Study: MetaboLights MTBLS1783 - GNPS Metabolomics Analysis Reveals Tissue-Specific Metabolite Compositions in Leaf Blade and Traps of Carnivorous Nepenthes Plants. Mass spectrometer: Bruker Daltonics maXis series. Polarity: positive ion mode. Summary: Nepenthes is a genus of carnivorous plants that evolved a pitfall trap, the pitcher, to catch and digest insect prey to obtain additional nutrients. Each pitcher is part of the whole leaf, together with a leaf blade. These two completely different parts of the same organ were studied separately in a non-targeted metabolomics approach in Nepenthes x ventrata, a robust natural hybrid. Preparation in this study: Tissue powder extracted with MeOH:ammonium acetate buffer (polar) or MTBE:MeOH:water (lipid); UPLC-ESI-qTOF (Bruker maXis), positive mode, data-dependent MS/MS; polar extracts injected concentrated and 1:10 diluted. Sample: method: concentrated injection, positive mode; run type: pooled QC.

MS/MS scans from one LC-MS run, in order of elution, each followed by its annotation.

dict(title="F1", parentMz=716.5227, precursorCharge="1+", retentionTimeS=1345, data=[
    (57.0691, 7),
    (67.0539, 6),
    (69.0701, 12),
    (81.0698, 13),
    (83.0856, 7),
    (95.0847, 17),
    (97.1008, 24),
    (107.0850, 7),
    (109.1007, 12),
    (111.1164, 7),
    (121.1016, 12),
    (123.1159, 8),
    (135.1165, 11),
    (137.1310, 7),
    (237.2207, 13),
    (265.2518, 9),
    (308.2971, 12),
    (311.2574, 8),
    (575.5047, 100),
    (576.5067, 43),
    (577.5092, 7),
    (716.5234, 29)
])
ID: Fragments are those of a phosphatidylethanolamine. Mass fits PE 34:2, C39H74NO8P, as [M+H]+.
Peaks:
- 57.0691 C4H9+
- 67.0539 C5H7+
- 69.0701 C5H9+
- 81.0698 C6H9+
- 83.0856 C6H11+
- 95.0847 C7H11+
- 97.1008 C7H13+
- 107.0850 C8H11+
- 109.1007 C8H13+
- 111.1164 C8H15+
- 121.1016 C9H13+
- 123.1159 C9H15+
- 135.1165 C10H15+
- 237.2207 C16H29O+
- 265.2518 C18H33O+
- 311.2574 C19H35O3+
- 575.5047 C37H67O4+
- 716.5234 C39H75NO8P+ (precursor)

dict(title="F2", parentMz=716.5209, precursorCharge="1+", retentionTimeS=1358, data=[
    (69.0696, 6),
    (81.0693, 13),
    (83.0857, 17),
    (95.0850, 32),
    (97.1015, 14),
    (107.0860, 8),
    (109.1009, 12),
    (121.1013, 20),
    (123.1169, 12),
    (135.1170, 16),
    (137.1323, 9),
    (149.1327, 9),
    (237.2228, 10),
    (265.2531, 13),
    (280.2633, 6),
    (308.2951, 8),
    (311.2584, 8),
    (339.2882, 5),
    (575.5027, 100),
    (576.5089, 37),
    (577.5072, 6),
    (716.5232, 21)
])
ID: Fragments are those of a phosphatidylethanolamine. Mass fits PE 34:2, C39H74NO8P, as [M+H]+. Sum composition; the individual chains are not resolved.
Peaks:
- 69.0696 C5H9+
- 81.0693 C6H9+
- 83.0857 C6H11+
- 95.0850 C7H11+
- 97.1015 C7H13+
- 107.0860 C8H11+
- 109.1009 C8H13+
- 121.1013 C9H13+
- 123.1169 C9H15+
- 135.1170 C10H15+
- 137.1323 C10H17+
- 149.1327 C11H17+
- 265.2531 C18H33O+
- 280.2633 C18H34NO+
- 308.2951 C20H38NO+
- 311.2584 C19H35O3+
- 339.2882 C21H39O3+
- 575.5027 C37H67O4+
- 716.5232 C39H75NO8P+ (precursor)

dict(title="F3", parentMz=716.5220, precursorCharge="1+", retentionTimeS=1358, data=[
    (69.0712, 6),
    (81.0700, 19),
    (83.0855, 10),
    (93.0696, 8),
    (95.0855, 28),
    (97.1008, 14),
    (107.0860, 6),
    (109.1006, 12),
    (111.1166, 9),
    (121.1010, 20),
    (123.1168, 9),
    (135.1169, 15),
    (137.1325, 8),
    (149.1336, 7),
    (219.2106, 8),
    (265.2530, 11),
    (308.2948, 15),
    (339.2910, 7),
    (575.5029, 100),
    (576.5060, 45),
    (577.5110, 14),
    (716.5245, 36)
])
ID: [M+H]+ of PE 34:2, C39H74NO8P (rule-based lipid annotation). Sum composition; the individual chains are not resolved.
Peaks:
- 81.0700 C6H9+
- 83.0855 C6H11+
- 93.0696 C7H9+
- 95.0855 C7H11+
- 97.1008 C7H13+
- 107.0860 C8H11+
- 109.1006 C8H13+
- 111.1166 C8H15+
- 121.1010 C9H13+
- 123.1168 C9H15+
- 135.1169 C10H15+
- 137.1325 C10H17+
- 219.2106 C16H27+
- 265.2530 C18H33O+
- 308.2948 C20H38NO+
- 575.5029 C37H67O4+
- 716.5245 C39H75NO8P+ (precursor)

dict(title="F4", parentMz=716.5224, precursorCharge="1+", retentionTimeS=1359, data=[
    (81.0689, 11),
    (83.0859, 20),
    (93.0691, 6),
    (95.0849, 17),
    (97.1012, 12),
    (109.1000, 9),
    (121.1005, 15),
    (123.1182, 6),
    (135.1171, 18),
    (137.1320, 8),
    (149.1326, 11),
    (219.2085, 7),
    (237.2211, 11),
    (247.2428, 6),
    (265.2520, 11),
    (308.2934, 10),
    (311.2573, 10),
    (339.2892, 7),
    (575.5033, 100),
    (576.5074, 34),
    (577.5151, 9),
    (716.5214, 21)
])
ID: Fragments are those of a phosphatidylethanolamine. Mass fits PE 34:2, C39H74NO8P, as [M+H]+.
Peaks:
- 81.0689 C6H9+
- 83.0859 C6H11+
- 93.0691 C7H9+
- 95.0849 C7H11+
- 97.1012 C7H13+
- 109.1000 C8H13+
- 121.1005 C9H13+
- 135.1171 C10H15+
- 137.1320 C10H17+
- 149.1326 C11H17+
- 237.2211 C16H29O+
- 265.2520 C18H33O+
- 308.2934 C20H38NO+
- 311.2573 C19H35O3+
- 339.2892 C21H39O3+
- 575.5033 C37H67O4+
- 716.5214 C39H75NO8P+ (precursor)

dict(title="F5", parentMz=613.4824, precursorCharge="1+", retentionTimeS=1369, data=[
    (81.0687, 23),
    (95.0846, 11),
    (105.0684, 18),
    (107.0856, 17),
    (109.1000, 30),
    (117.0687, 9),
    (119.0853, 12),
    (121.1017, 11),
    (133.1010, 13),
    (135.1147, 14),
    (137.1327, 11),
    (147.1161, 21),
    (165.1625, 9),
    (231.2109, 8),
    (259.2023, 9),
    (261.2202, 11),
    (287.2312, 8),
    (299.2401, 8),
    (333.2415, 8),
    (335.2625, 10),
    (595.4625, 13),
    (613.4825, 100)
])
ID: The ion is C39H65O5+. Estimated probability 0.99.
Peaks:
- 95.0846 C7H11+
- 107.0856 C8H11+
- 109.1000 C8H13+
- 117.0687 C9H9+
- 119.0853 C9H11+
- 121.1017 C9H13+
- 133.1010 C10H13+
- 137.1327 C10H17+
- 147.1161 C11H15+
- 165.1625 C12H21+
- 231.2109 C17H27+
- 261.2202 C18H29O+
- 333.2415 C21H33O3+
- 613.4825 C39H65O5+ (precursor)

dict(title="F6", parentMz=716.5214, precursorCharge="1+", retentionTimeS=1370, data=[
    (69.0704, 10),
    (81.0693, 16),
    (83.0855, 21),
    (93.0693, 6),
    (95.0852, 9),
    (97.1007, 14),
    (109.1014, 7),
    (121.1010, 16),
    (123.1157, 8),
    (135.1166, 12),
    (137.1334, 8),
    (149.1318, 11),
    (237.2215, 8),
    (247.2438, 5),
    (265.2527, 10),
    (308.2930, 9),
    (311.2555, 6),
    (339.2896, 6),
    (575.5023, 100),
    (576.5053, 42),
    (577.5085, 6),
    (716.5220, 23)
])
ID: Lipid: PE 34:2 (C39H74NO8P, [M+H]+). Sum composition; the individual chains are not resolved.
Peaks:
- 69.0704 C5H9+
- 81.0693 C6H9+
- 83.0855 C6H11+
- 93.0693 C7H9+
- 95.0852 C7H11+
- 97.1007 C7H13+
- 109.1014 C8H13+
- 121.1010 C9H13+
- 123.1157 C9H15+
- 135.1166 C10H15+
- 149.1318 C11H17+
- 237.2215 C16H29O+
- 265.2527 C18H33O+
- 308.2930 C20H38NO+
- 339.2896 C21H39O3+
- 575.5023 C37H67O4+
- 716.5220 C39H75NO8P+ (precursor)

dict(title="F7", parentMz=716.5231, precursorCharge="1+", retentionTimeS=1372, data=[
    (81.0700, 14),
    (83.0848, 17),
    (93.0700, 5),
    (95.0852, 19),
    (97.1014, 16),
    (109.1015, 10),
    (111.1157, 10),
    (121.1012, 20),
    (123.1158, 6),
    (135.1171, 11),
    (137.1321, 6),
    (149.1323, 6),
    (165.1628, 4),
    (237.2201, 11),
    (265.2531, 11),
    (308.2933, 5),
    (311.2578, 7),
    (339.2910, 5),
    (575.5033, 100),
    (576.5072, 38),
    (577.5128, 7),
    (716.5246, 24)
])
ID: Level 3: PE 34:2 | C39H74NO8P | [M+H]+. Sum composition; the individual chains are not resolved.
Peaks:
- 81.0700 C6H9+
- 83.0848 C6H11+
- 93.0700 C7H9+
- 95.0852 C7H11+
- 97.1014 C7H13+
- 109.1015 C8H13+
- 111.1157 C8H15+
- 121.1012 C9H13+
- 123.1158 C9H15+
- 135.1171 C10H15+
- 137.1321 C10H17+
- 149.1323 C11H17+
- 237.2201 C16H29O+
- 265.2531 C18H33O+
- 308.2933 C20H38NO+
- 311.2578 C19H35O3+
- 575.5033 C37H67O4+
- 716.5246 C39H75NO8P+ (precursor)

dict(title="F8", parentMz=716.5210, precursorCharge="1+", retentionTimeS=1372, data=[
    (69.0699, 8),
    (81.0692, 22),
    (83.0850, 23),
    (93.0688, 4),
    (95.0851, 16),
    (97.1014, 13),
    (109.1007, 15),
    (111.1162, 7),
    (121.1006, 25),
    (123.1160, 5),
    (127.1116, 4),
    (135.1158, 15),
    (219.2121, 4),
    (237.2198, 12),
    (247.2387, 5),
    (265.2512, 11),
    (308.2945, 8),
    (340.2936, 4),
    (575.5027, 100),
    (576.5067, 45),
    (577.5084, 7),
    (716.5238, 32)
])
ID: PE 34:2, C39H74NO8P, [M+H]+; phosphatidylethanolamine by its class-specific fragments.
Peaks:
- 69.0699 C5H9+
- 81.0692 C6H9+
- 83.0850 C6H11+
- 93.0688 C7H9+
- 95.0851 C7H11+
- 97.1014 C7H13+
- 109.1007 C8H13+
- 111.1162 C8H15+
- 121.1006 C9H13+
- 123.1160 C9H15+
- 127.1116 C8H15O+
- 135.1158 C10H15+
- 237.2198 C16H29O+
- 265.2512 C18H33O+
- 308.2945 C20H38NO+
- 575.5027 C37H67O4+
- 716.5238 C39H75NO8P+ (precursor)

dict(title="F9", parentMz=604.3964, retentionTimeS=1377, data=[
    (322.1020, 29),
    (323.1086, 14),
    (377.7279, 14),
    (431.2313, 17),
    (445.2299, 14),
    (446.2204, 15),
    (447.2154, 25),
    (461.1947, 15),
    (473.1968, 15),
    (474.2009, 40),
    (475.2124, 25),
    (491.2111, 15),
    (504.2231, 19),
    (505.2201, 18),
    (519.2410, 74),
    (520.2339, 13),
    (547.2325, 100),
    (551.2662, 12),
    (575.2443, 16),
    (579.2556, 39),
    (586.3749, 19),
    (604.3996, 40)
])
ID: No confident match or formula.

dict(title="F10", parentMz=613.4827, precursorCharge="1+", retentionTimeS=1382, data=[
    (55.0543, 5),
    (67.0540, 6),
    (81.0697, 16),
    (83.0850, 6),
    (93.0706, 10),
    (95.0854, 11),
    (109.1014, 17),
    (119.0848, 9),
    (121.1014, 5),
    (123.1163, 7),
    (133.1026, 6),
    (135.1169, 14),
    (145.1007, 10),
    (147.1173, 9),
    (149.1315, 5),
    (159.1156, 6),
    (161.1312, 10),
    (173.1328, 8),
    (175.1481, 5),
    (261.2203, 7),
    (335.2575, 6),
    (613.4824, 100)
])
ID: C39H65O5+; most likely C39H64O5 as [M+H]+. No structure assigned. Class: Glycerolipids. Estimated probability 0.94.
Peaks:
- 55.0543 C4H7+
- 67.0540 C5H7+
- 81.0697 C6H9+
- 83.0850 C6H11+
- 93.0706 C7H9+
- 95.0854 C7H11+
- 109.1014 C8H13+
- 119.0848 C9H11+
- 121.1014 C9H13+
- 123.1163 C9H15+
- 135.1169 C10H15+
- 145.1007 C11H13+
- 147.1173 C11H15+
- 149.1315 C11H17+
- 159.1156 C12H15+
- 161.1312 C12H17+
- 173.1328 C13H17+
- 175.1481 C13H19+
- 261.2203 C18H29O+
- 335.2575 C21H35O3+
- 613.4824 C39H65O5+ (precursor)

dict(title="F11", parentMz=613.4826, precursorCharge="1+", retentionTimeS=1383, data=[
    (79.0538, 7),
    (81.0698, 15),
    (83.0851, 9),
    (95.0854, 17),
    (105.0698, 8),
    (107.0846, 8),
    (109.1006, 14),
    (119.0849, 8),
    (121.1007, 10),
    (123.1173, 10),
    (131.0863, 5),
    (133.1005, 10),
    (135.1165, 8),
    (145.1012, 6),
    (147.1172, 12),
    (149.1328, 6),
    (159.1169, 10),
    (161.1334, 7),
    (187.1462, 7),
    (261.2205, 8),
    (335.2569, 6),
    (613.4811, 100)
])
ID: C39H65O5+; most likely C39H64O5 as [M+H]+. No structure assigned. Class: Glycerolipids. Estimated probability 0.95.
Peaks:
- 79.0538 C6H7+
- 81.0698 C6H9+
- 83.0851 C6H11+
- 95.0854 C7H11+
- 105.0698 C8H9+
- 107.0846 C8H11+
- 109.1006 C8H13+
- 119.0849 C9H11+
- 121.1007 C9H13+
- 123.1173 C9H15+
- 133.1005 C10H13+
- 135.1165 C10H15+
- 145.1012 C11H13+
- 147.1172 C11H15+
- 149.1328 C11H17+
- 159.1169 C12H15+
- 261.2205 C18H29O+
- 335.2569 C21H35O3+
- 613.4811 C39H65O5+ (precursor)

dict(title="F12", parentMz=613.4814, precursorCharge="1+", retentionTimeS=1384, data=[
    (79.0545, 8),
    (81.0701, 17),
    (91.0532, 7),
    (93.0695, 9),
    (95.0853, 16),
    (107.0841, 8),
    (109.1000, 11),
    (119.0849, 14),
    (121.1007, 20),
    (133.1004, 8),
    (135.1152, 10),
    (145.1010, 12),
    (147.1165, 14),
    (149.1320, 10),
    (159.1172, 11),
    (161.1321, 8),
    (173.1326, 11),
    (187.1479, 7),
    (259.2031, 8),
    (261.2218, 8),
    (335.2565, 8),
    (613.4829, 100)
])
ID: C39H65O5+; most likely C39H64O5 as [M+H]+. No structure assigned. Class: Glycerolipids. Estimated probability 0.96.
Peaks:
- 79.0545 C6H7+
- 81.0701 C6H9+
- 91.0532 C7H7+
- 93.0695 C7H9+
- 95.0853 C7H11+
- 109.1000 C8H13+
- 119.0849 C9H11+
- 121.1007 C9H13+
- 133.1004 C10H13+
- 145.1010 C11H13+
- 147.1165 C11H15+
- 149.1320 C11H17+
- 159.1172 C12H15+
- 161.1321 C12H17+
- 173.1326 C13H17+
- 187.1479 C14H19+
- 261.2218 C18H29O+
- 335.2565 C21H35O3+
- 613.4829 C39H65O5+ (precursor)

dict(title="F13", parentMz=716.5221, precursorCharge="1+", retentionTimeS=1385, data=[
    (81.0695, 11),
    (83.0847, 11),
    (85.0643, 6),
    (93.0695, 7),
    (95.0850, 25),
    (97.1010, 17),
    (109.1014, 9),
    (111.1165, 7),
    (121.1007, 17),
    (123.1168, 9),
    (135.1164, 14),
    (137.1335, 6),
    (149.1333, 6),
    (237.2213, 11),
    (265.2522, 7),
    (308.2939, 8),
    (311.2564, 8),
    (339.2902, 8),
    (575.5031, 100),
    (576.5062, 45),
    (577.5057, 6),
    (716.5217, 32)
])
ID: [M+H]+ of PE 34:2, C39H74NO8P (rule-based lipid annotation). Sum composition; the individual chains are not resolved.
Peaks:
- 81.0695 C6H9+
- 83.0847 C6H11+
- 85.0643 C5H9O+
- 93.0695 C7H9+
- 95.0850 C7H11+
- 97.1010 C7H13+
- 109.1014 C8H13+
- 111.1165 C8H15+
- 121.1007 C9H13+
- 123.1168 C9H15+
- 135.1164 C10H15+
- 237.2213 C16H29O+
- 265.2522 C18H33O+
- 308.2939 C20H38NO+
- 311.2564 C19H35O3+
- 339.2902 C21H39O3+
- 575.5031 C37H67O4+
- 716.5217 C39H75NO8P+ (precursor)

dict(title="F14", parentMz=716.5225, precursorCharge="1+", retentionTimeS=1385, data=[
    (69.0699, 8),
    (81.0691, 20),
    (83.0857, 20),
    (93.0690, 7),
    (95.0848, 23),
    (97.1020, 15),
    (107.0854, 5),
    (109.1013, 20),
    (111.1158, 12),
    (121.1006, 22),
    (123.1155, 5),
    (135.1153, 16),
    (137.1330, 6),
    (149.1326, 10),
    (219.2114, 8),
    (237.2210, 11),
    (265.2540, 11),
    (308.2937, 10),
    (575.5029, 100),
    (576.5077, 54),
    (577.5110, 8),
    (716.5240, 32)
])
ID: Level 3: PE 34:2 | C39H74NO8P | [M+H]+.
Peaks:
- 69.0699 C5H9+
- 81.0691 C6H9+
- 83.0857 C6H11+
- 93.0690 C7H9+
- 95.0848 C7H11+
- 97.1020 C7H13+
- 107.0854 C8H11+
- 109.1013 C8H13+
- 111.1158 C8H15+
- 121.1006 C9H13+
- 137.1330 C10H17+
- 149.1326 C11H17+
- 237.2210 C16H29O+
- 308.2937 C20H38NO+
- 575.5029 C37H67O4+
- 576.5077 C37H68O4+•
- 716.5240 C39H75NO8P+ (precursor)

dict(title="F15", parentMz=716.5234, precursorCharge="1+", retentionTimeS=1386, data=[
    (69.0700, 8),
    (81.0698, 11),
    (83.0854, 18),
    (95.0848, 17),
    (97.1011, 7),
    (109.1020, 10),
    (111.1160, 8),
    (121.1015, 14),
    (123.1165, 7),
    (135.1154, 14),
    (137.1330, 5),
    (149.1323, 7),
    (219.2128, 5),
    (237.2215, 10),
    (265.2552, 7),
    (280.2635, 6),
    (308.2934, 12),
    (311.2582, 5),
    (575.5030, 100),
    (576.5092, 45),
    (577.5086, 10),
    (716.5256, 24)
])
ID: [M+H]+ of PE 34:2, C39H74NO8P (rule-based lipid annotation). Sum composition; the individual chains are not resolved.
Peaks:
- 69.0700 C5H9+
- 81.0698 C6H9+
- 83.0854 C6H11+
- 95.0848 C7H11+
- 97.1011 C7H13+
- 111.1160 C8H15+
- 121.1015 C9H13+
- 123.1165 C9H15+
- 137.1330 C10H17+
- 149.1323 C11H17+
- 237.2215 C16H29O+
- 280.2635 C18H34NO+
- 308.2934 C20H38NO+
- 311.2582 C19H35O3+
- 575.5030 C37H67O4+
- 716.5256 C39H75NO8P+ (precursor)

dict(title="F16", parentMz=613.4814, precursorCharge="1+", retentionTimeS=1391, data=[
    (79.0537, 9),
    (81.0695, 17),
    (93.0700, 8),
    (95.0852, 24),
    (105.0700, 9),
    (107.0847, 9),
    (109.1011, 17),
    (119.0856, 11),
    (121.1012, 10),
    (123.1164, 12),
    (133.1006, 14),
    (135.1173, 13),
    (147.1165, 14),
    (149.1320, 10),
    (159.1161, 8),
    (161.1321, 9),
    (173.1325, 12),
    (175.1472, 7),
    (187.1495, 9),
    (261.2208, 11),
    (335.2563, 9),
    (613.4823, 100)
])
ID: C39H65O5+; most likely C39H64O5 as [M+H]+. No structure assigned. Class: Glycerolipids. Estimated probability 0.94.
Peaks:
- 79.0537 C6H7+
- 81.0695 C6H9+
- 93.0700 C7H9+
- 95.0852 C7H11+
- 105.0700 C8H9+
- 107.0847 C8H11+
- 109.1011 C8H13+
- 119.0856 C9H11+
- 121.1012 C9H13+
- 123.1164 C9H15+
- 133.1006 C10H13+
- 135.1173 C10H15+
- 147.1165 C11H15+
- 149.1320 C11H17+
- 159.1161 C12H15+
- 161.1321 C12H17+
- 173.1325 C13H17+
- 175.1472 C13H19+
- 261.2208 C18H29O+
- 335.2563 C21H35O3+
- 613.4823 C39H65O5+ (precursor)

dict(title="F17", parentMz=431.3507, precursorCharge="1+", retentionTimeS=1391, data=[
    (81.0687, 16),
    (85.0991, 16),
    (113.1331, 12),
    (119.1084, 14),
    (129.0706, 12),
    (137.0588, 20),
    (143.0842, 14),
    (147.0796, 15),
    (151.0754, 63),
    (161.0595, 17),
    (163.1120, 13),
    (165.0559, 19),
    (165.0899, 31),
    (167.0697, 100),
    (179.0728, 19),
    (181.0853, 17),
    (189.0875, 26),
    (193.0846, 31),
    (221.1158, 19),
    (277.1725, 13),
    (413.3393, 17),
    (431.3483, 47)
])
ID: The ion is C28H47O3+. Estimated probability 0.97.
Peaks:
- 113.1331 C8H17+
- 129.0706 C10H9+
- 137.0588 C8H9O2+
- 147.0796 C10H11O+
- 151.0754 C9H11O2+
- 161.0595 C10H9O2+
- 163.1120 C11H15O+
- 165.0899 C10H13O2+
- 167.0697 C9H11O3+
- 181.0853 C10H13O3+
- 193.0846 C11H13O3+
- 221.1158 C13H17O3+
- 413.3393 C28H45O2+ (loss of H2O)
- 431.3483 C28H47O3+ (precursor)

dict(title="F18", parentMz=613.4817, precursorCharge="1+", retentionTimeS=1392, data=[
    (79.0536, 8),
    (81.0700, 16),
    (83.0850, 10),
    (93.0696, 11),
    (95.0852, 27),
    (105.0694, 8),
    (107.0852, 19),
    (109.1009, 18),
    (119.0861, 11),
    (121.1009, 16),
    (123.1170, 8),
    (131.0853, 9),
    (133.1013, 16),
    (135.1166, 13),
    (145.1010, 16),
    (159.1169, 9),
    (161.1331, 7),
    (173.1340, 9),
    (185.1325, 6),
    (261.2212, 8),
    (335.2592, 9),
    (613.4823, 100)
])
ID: C39H65O5+; most likely C39H64O5 as [M+H]+. No structure assigned. Class: Glycerolipids. Estimated probability 0.95.
Peaks:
- 79.0536 C6H7+
- 81.0700 C6H9+
- 83.0850 C6H11+
- 93.0696 C7H9+
- 95.0852 C7H11+
- 105.0694 C8H9+
- 107.0852 C8H11+
- 109.1009 C8H13+
- 119.0861 C9H11+
- 121.1009 C9H13+
- 123.1170 C9H15+
- 131.0853 C10H11+
- 133.1013 C10H13+
- 135.1166 C10H15+
- 145.1010 C11H13+
- 159.1169 C12H15+
- 161.1331 C12H17+
- 185.1325 C14H17+
- 261.2212 C18H29O+
- 613.4823 C39H65O5+ (precursor)

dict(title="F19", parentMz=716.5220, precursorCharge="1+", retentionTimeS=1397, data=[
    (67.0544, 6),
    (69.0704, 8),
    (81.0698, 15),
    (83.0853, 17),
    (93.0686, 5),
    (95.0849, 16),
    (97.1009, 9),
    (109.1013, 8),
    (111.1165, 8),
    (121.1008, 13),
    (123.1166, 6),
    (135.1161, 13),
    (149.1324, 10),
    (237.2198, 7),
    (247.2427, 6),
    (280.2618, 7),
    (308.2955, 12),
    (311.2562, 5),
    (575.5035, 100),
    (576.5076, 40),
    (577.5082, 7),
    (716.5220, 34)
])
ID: phosphatidylethanolamine; PE 34:2; C39H74NO8P; [M+H]+. Only the total of carbons and double bonds is known.
Peaks:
- 67.0544 C5H7+
- 69.0704 C5H9+
- 81.0698 C6H9+
- 83.0853 C6H11+
- 95.0849 C7H11+
- 97.1009 C7H13+
- 109.1013 C8H13+
- 111.1165 C8H15+
- 121.1008 C9H13+
- 123.1166 C9H15+
- 135.1161 C10H15+
- 149.1324 C11H17+
- 237.2198 C16H29O+
- 247.2427 C18H31+
- 280.2618 C18H34NO+
- 308.2955 C20H38NO+
- 311.2562 C19H35O3+
- 575.5035 C37H67O4+
- 716.5220 C39H75NO8P+ (precursor)

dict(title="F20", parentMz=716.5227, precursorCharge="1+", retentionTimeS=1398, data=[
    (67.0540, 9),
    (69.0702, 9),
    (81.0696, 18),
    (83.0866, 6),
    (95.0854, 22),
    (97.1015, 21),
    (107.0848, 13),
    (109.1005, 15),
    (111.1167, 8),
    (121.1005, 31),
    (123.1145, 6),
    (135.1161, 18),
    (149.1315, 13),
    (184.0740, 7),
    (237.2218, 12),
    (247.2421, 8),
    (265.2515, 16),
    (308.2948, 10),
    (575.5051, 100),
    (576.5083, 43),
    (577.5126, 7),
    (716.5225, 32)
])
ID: The ion is C39H75NO8P+. Class: Glycerophospholipids. Estimated probability 0.98.
Peaks:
- 67.0540 C5H7+
- 69.0702 C5H9+
- 81.0696 C6H9+
- 95.0854 C7H11+
- 97.1015 C7H13+
- 107.0848 C8H11+
- 109.1005 C8H13+
- 111.1167 C8H15+
- 121.1005 C9H13+
- 135.1161 C10H15+
- 149.1315 C11H17+
- 237.2218 C16H29O+
- 247.2421 C18H31+
- 265.2515 C18H33O+
- 308.2948 C20H38NO+
- 575.5051 C37H67O4+
- 716.5225 C39H75NO8P+ (precursor)
